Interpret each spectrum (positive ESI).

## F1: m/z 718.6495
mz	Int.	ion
369.352	1.000	C27H45+
718.642	0.363	C49H84NO2+ precursor
718.660	0.234
397.385	0.177	C29H49+
397.409	0.087
396.122	0.033
175.146	0.029
369.379	0.026
161.127	0.021
-> CE 22:4, C49H80O2, [M+NH4]+; cholesteryl ester by its class-specific fragments. Eluted at 10.9 min.

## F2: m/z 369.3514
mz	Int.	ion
369.352	1.000	C27H45+ precursor
161.133	0.216	C12H17+
147.117	0.188	C11H15+
135.117	0.115	C10H15+
175.148	0.105	C13H19+ loss of C14H26
243.210	0.105	C18H27+ loss of C9H18
259.242	0.089	C19H31+ loss of C8H14
215.179	0.086	C16H23+ loss of C11H22
149.132	0.081	C11H17+
257.227	0.077	C19H29+ loss of C8H16
-> Ion formula C27H45+; adduct and structure open. Class: Steroids and steroid derivatives. (p = 1.00). Eluted at 10.9 min.

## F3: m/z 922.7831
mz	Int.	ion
922.785	1.000	C59H104NO6+ precursor
601.519	0.576	C39H69O4+
905.761	0.324	C59H101O6+ loss of NH3
623.503	0.274	C41H67O4+
625.519	0.267	C41H69O4+
603.534	0.206	C39H71O4+
575.503	0.196	C37H67O4+
649.520	0.128	C43H69O4+
339.290	0.061	C21H39O3+
287.238	0.057	C20H31O+
-> Lipid: TG 56:7 (C59H100O6, [M+NH4]+). Sum composition; the individual chains are not resolved. Eluted at 10.2 min.

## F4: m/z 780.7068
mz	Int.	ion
780.707	1.000	C48H94NO6+ precursor
507.437	0.181
481.423	0.154	C30H57O4+
521.454	0.133	C33H61O4+
563.502	0.128	C36H67O4+
535.472	0.096	C34H63O4+
495.438	0.069	C31H59O4+
509.459	0.055	C32H61O4+
577.515	0.054	C37H69O4+
493.423	0.050	C31H57O4+
-> [M+NH4]+ of TG 45:1, C48H90O6 (rule-based lipid annotation). Eluted at 10.0 min.

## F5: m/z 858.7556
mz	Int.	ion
858.751	1.000	C54H100NO6+ precursor
561.487	0.437	C36H65O4+
599.503	0.297	C39H67O4+
841.728	0.196	C54H97O6+ loss of NH3
563.502	0.142	C36H67O4+
601.518	0.131	C39H69O4+
559.471	0.124	C36H63O4+
585.487	0.088	C38H65O4+
573.488	0.079	C37H65O4+
587.503	0.050	C38H67O4+
-> triacylglycerol; TG 51:4; C54H96O6; [M+NH4]+. Only the total of carbons and double bonds is known. Eluted at 10.1 min.

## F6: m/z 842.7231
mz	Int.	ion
842.720	1.000	C53H96NO6+ precursor
547.471	0.464	C35H63O4+
545.456	0.379	C35H61O4+
597.487	0.352	C39H65O4+
825.696	0.305	C53H93O6+ loss of NH3
571.472	0.121	C37H63O4+
599.502	0.116	C39H67O4+
543.439	0.057	C35H59O4+
573.487	0.057	C37H65O4+
807.685	0.049	C53H91O5+ loss of H2O + NH3
-> Level 3: TG 50:5 | C53H92O6 | [M+NH4]+. Sum composition; the individual chains are not resolved. Eluted at 9.8 min.

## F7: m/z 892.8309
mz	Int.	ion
892.833	1.000	C56H110NO6+ precursor
591.533	0.295	C38H71O4+
593.549	0.283	C38H73O4+
605.549	0.216	C39H73O4+
619.562	0.116
577.520	0.050	C37H69O4+
579.535	0.038	C37H71O4+
607.567	0.016	C39H75O4+
857.709	0.012
827.653	0.012
-> Level 3: TG 53:1 | C56H106O6 | [M+NH4]+. Only the total of carbons and double bonds is known. Eluted at 10.9 min.

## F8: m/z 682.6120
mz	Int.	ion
369.351	1.000	C27H45+
682.610	0.629	C45H80NO3+ precursor
367.335	0.219	C27H43+
385.346	0.117	C27H45O+
665.454	0.087
665.592	0.058
297.241	0.051
647.574	0.033
279.233	0.025
665.566	0.022
-> Lipid CE 18:2;O (C45H76O3, [M+NH4]+); chains and positions are not fixed. (p = 0.94). Eluted at 9.9 min.

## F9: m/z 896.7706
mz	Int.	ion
599.500	1.000	C39H67O4+
896.767	0.949	C57H102NO6+ precursor
879.740	0.902	C57H99O6+ loss of NH3
601.514	0.461
597.485	0.441	C39H65O4+
861.733	0.120	C57H97O5+ loss of H2O + NH3
263.236	0.074	C18H31O+
337.273	0.064	C21H37O3+
261.221	0.056	C18H29O+
893.903	0.055
-> Lipid: TG 54:6 (C57H98O6, [M+NH4]+). Only the total of carbons and double bonds is known. Eluted at 10.0 min.

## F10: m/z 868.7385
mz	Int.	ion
868.736	1.000	C55H98NO6+ precursor
573.486	0.383	C37H65O4+
851.711	0.323	C55H95O6+ loss of NH3
571.472	0.246	C37H63O4+
595.471	0.212	C39H63O4+
575.502	0.206	C37H67O4+
597.486	0.182	C39H65O4+
547.472	0.133	C35H63O4+
599.502	0.070	C39H67O4+
569.454	0.052	C37H61O4+
-> triacylglycerol; TG 52:6; C55H94O6; [M+NH4]+. Eluted at 9.9 min.

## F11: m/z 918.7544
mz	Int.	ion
918.753	1.000	C59H100NO6+ precursor
573.486	0.219	C37H65O4+
597.487	0.116	C39H65O4+
901.729	0.111	C59H97O6+ loss of NH3
599.502	0.073	C39H67O4+
621.485	0.071	C41H65O4+
647.500	0.058	C43H67O4+
623.501	0.054	C41H67O4+
619.525	0.035
311.244	0.023
-> triacylglycerol; TG 56:9; C59H96O6; [M+NH4]+. Eluted at 9.9 min.

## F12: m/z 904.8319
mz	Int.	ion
904.830	1.000	C57H110NO6+ precursor
605.548	0.694	C39H73O4+
603.533	0.553	C39H71O4+
607.563	0.143	C39H75O4+
631.563	0.072	C41H75O4+
577.514	0.049
575.498	0.036
887.808	0.026
-> [M+NH4]+ of TG 54:2, C57H106O6 (rule-based lipid annotation). Sum composition; the individual chains are not resolved. Eluted at 10.9 min.

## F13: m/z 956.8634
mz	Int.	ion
956.862	1.000	C61H114NO6+ precursor
659.593	0.253	C43H79O4+
599.499	0.125
939.833	0.111	C61H111O6+ loss of NH3
657.577	0.103
601.517	0.047	C39H69O4+
661.614	0.022	C43H81O4+
655.559	0.018
629.549	0.014	C41H73O4+
633.578	0.014	C41H77O4+
-> triacylglycerol; TG 58:4; C61H110O6; [M+NH4]+. Eluted at 10.9 min.

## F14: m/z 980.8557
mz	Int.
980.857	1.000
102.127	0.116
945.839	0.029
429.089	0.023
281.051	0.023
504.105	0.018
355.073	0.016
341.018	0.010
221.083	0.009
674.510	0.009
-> No annotation. Eluted at 10.1 min.

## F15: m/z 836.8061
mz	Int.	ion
563.536	1.000
537.521	0.521	C35H69O3+
836.812	0.427	C53H106NO5+ precursor
819.781	0.169
577.519	0.102
551.496	0.083
565.572	0.039
565.537	0.022
-> [M+NH4]+ of TG O-50:1, C53H102O5; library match, given at the level the spectrum supports. Sum composition; the individual chains are not resolved. Class: ether triacylglycerol. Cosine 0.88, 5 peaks. Eluted at 11.0 min.

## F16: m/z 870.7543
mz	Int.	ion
870.754	1.000	C55H100NO6+ precursor
573.486	0.963	C37H65O4+
599.502	0.837	C39H67O4+
853.727	0.796	C55H97O6+ loss of NH3
575.502	0.471	C37H67O4+
597.488	0.356	C39H65O4+
571.472	0.312	C37H63O4+
601.517	0.126	C39H69O4+
835.718	0.111	C55H95O5+ loss of H2O + NH3
263.237	0.067	C18H31O+
-> Level 3: TG 52:5 | C55H96O6 | [M+NH4]+. Eluted at 10.0 min.

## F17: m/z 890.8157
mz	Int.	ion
890.805	1.000
577.517	0.171	C37H69O4+
579.532	0.130	C37H71O4+
88.113	0.077
873.750	0.054
603.533	0.035	C39H71O4+
575.502	0.031	C37H67O4+
617.514	0.013
586.595	0.009	C40H76NO+
605.559	0.008
-> Ion formula C56H108NO6+; adduct and structure open. Class: Glycerolipids. (p = 0.98). Eluted at 10.2 min.

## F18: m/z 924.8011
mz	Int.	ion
924.800	1.000	C59H106NO6+ precursor
603.535	0.512	C39H71O4+
577.520	0.255	C37H69O4+
907.776	0.216	C59H103O6+ loss of NH3
625.519	0.189	C41H69O4+
623.505	0.162	C41H67O4+
627.536	0.146	C41H71O4+
651.536	0.093	C43H71O4+
605.550	0.068	C39H73O4+
287.238	0.067	C20H31O+
-> [M+NH4]+ of TG 56:6, C59H102O6 (rule-based lipid annotation). Eluted at 10.4 min.

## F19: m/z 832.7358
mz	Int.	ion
832.738	1.000	C52H98NO6+ precursor
535.472	0.190	C34H63O4+
573.488	0.146	C37H65O4+
559.472	0.133	C36H63O4+
575.505	0.123	C37H67O4+
561.488	0.110	C36H65O4+
537.490	0.093	C34H65O4+
587.502	0.070	C38H67O4+
815.703	0.070
533.455	0.062	C34H61O4+
-> Ion formula C52H98NO6+; adduct and structure open. Class: Glycerolipids. (p = 1.00). Eluted at 10.1 min.

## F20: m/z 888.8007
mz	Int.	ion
577.517	1.000	C37H69O4+
871.736	0.208
575.501	0.091	C37H67O4+
615.489	0.056
601.519	0.027
589.479	0.024
603.532	0.023
88.112	0.020
-> Likely formula C56H102O6 ([M+NH4]+, ion C56H106NO6+). (p = 0.91). Eluted at 9.9 min.

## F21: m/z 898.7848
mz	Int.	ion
601.517	1.000	C39H69O4+
881.758	0.977	C57H101O6+ loss of NH3
898.785	0.940	C57H104NO6+ precursor
599.502	0.863	C39H67O4+
603.531	0.402	C39H71O4+
863.750	0.164	C57H99O5+ loss of H2O + NH3
575.504	0.147	C37H67O4+
625.520	0.146	C41H69O4+
263.238	0.097	C18H31O+
339.290	0.083	C21H39O3+
-> Lipid: TG 54:5 (C57H100O6, [M+NH4]+). Sum composition; the individual chains are not resolved. Eluted at 10.2 min.

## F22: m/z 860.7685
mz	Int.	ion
860.770	1.000	C54H102NO6+ precursor
563.503	0.347	C36H67O4+
561.488	0.261	C36H65O4+
587.504	0.224	C38H67O4+
601.518	0.217	C39H69O4+
575.505	0.177	C37H67O4+
603.533	0.116	C39H71O4+
843.744	0.078	C54H99O6+ loss of NH3
573.488	0.062	C37H65O4+
589.519	0.059	C38H69O4+
-> triacylglycerol; TG 51:3; C54H98O6; [M+NH4]+. Sum composition; the individual chains are not resolved. Eluted at 10.3 min.

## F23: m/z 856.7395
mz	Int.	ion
856.737	1.000	C54H98NO6+ precursor
599.499	0.146
561.486	0.125	C36H65O4+
559.471	0.123	C36H63O4+
839.707	0.099	C54H95O6+ loss of NH3
597.483	0.081
601.518	0.041	C39H69O4+
535.473	0.026	C34H63O4+
575.504	0.023	C37H67O4+
563.502	0.023	C36H67O4+
-> Level 3: TG 51:5 | C54H94O6 | [M+NH4]+. Only the total of carbons and double bonds is known. Eluted at 9.9 min.

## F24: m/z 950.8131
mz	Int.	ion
950.826	1.000	C61H108NO6+ precursor
677.572	0.110	C42H77O6+
651.552	0.109	C40H75O6+
577.517	0.092	C37H69O4+
605.547	0.052	C39H73O4+
603.533	0.030	C39H71O4+
649.522	0.026	C43H69O4+
933.777	0.015
645.943	0.014
267.268	0.014	C18H35O+
-> Best ion formula, uncertain: C61H108NO6+. Eluted at 10.6 min.

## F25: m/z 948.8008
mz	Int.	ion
948.801	1.000	C61H106NO6+ precursor
627.533	0.151	C41H71O4+
603.532	0.127	C39H71O4+
931.775	0.059	C61H103O6+ loss of NH3
647.501	0.043	C43H67O4+
649.522	0.030	C43H69O4+
651.530	0.026
341.303	0.025	C21H41O3+
601.513	0.020
269.223	0.012
-> [M+NH4]+ of TG 58:8, C61H102O6 (rule-based lipid annotation). Eluted at 10.4 min.

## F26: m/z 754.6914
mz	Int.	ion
754.690	1.000	C46H92NO6+ precursor
481.422	0.369
495.438	0.265	C31H59O4+
509.455	0.263	C32H61O4+
537.485	0.237	C34H65O4+
467.410	0.070	C29H55O4+
523.469	0.059	C33H63O4+
565.519	0.051	C36H69O4+ loss of C10H23NO2
551.498	0.036
453.393	0.018	C28H53O4+
-> triacylglycerol; TG 43:0; C46H88O6; [M+NH4]+. Sum composition; the individual chains are not resolved. Eluted at 9.9 min.

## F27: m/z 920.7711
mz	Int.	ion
920.767	1.000	C59H102NO6+ precursor
599.502	0.287	C39H67O4+
601.518	0.257	C39H69O4+
903.743	0.215	C59H99O6+ loss of NH3
623.503	0.178	C41H67O4+
575.503	0.175	C37H67O4+
621.487	0.119	C41H65O4+
625.519	0.099	C41H69O4+
573.486	0.072	C37H65O4+
647.502	0.060	C43H67O4+
-> Lipid: TG 56:8 (C59H98O6, [M+NH4]+). Sum composition; the individual chains are not resolved. Eluted at 10.0 min.

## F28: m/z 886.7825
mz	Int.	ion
886.785	1.000	C56H104NO6+ precursor
589.517	0.271	C38H69O4+
599.503	0.172	C39H67O4+
587.500	0.144	C38H67O4+
869.757	0.116	C56H101O6+ loss of NH3
868.848	0.108
601.518	0.102	C39H69O4+
591.532	0.083	C38H71O4+
613.517	0.042	C40H69O4+
563.504	0.021	C36H67O4+
-> Level 3: TG 53:4 | C56H100O6 | [M+NH4]+. Sum composition; the individual chains are not resolved. Eluted at 10.4 min.

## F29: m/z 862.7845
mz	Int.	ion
862.784	1.000	C54H104NO6+ precursor
563.501	0.250	C36H67O4+
589.518	0.240	C38H69O4+
565.518	0.152	C36H69O4+
575.501	0.133	C37H67O4+
577.514	0.127
603.531	0.096	C39H71O4+
591.532	0.037	C38H71O4+
561.481	0.035
605.551	0.029	C39H73O4+
-> Lipid: TG 51:2 (C54H100O6, [M+NH4]+). Eluted at 10.5 min.

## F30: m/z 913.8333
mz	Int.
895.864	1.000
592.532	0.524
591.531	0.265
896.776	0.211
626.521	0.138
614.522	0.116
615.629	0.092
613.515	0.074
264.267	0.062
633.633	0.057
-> Not annotated. Eluted at 10.5 min.

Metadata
Run details: run type: pooled QC; method: positive mode QTOF lipidomics
Study: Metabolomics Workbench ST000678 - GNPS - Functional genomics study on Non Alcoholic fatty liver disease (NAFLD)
